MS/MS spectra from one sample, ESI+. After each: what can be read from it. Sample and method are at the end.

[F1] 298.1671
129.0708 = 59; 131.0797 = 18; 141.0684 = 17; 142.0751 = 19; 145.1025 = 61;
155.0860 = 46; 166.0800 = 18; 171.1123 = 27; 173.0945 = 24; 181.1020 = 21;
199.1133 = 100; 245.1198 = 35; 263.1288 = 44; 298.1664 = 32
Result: C15H24NO5+; most likely C15H20O5 as [M+NH4]+. No structure assigned. Class: Prenol lipids. Elutes at 2.1 min.
Candidates for C15H20O5 [M+NH4]+, with the chance of each: C=C1C(=O)OC2CC3(C)C(O)CCC(C=O)C3C(O)C12 30%; C=C1C(=O)OC2C1C(O)CC1(C)C(O)CCC(C=O)C21 15%; Autumnolide, C=C1C(=O)OC2CC(C)C3C4OC4C(O)C3(C)C(O)C12 4%; C=C1C(=O)OC2CC3(C)C(O)CCC4C(O)OC(C12)C43 3%; other 48%

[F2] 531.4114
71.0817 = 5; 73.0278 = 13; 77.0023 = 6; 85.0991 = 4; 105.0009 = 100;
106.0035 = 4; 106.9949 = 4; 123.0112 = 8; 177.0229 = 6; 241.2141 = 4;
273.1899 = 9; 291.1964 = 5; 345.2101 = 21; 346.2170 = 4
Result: C30H59O5S+; most likely C30H58O5S as [M+H]+. No structure assigned. Class: Carboxylic acids and derivatives. Elutes at 5.8 min.
Candidates for C30H58O5S [M+H]+, with the chance of each: Didodecyl 3,3'-sulphinylbispropionate, CCCCCCCCCCCCOC(=O)CC[S+]([O-])CCC(=O)OCCCCCCCCCCCC 44%; CCCCCCCCCCCCOC(=O)CCSCCC(=O)OCCCCCCC(O)CCCCC 4%; CCCCCCCCCCCCOC(=O)CCSCC(O)C(=O)OCCCCCCCCCCCC 3%; CCCCCCCCCCCCOC(=O)CCSCCC(=O)OCCCCCCCCCCCCO (in silico) 3%; other 46%

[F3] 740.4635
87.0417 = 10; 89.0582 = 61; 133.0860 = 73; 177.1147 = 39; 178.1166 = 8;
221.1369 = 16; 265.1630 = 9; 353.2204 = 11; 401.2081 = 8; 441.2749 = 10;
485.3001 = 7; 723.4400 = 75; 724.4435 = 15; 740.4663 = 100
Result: Ion formula C32H70NO17+; adduct and structure open. Class: Organooxygen compounds. Elutes at 2.4 min.

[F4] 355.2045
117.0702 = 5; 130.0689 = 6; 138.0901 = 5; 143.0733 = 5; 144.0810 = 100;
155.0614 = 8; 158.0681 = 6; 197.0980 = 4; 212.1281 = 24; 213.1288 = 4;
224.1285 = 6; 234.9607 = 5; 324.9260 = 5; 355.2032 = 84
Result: Ion formula C21H27N2O3+; adduct and structure open. Elutes at 2.3 min.

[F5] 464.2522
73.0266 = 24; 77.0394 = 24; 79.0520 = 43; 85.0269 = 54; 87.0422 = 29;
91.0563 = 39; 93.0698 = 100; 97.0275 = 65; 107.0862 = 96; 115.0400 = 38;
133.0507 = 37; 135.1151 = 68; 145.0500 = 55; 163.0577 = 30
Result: Ion formula C21H38NO10+; adduct and structure open. Elutes at 2.6 min.

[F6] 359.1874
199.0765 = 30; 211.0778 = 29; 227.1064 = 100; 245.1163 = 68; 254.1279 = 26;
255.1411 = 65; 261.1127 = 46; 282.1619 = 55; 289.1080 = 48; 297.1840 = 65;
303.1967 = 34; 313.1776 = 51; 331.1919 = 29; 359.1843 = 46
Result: Ion formula C21H27O5+; adduct and structure open. Elutes at 3.6 min.

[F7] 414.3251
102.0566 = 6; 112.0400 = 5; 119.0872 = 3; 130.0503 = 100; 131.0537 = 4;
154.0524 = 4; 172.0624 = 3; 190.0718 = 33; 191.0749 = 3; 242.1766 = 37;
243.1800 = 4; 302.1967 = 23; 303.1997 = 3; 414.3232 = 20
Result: C23H44NO5+; most likely C23H43NO5 as [M+H]+. No structure assigned. Elutes at 4.8 min.

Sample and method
Instrument: Maxis II HD Bruker q-TOF
Preparation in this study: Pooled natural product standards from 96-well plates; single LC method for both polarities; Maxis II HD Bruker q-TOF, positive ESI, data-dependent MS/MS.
Run type: standard
Study: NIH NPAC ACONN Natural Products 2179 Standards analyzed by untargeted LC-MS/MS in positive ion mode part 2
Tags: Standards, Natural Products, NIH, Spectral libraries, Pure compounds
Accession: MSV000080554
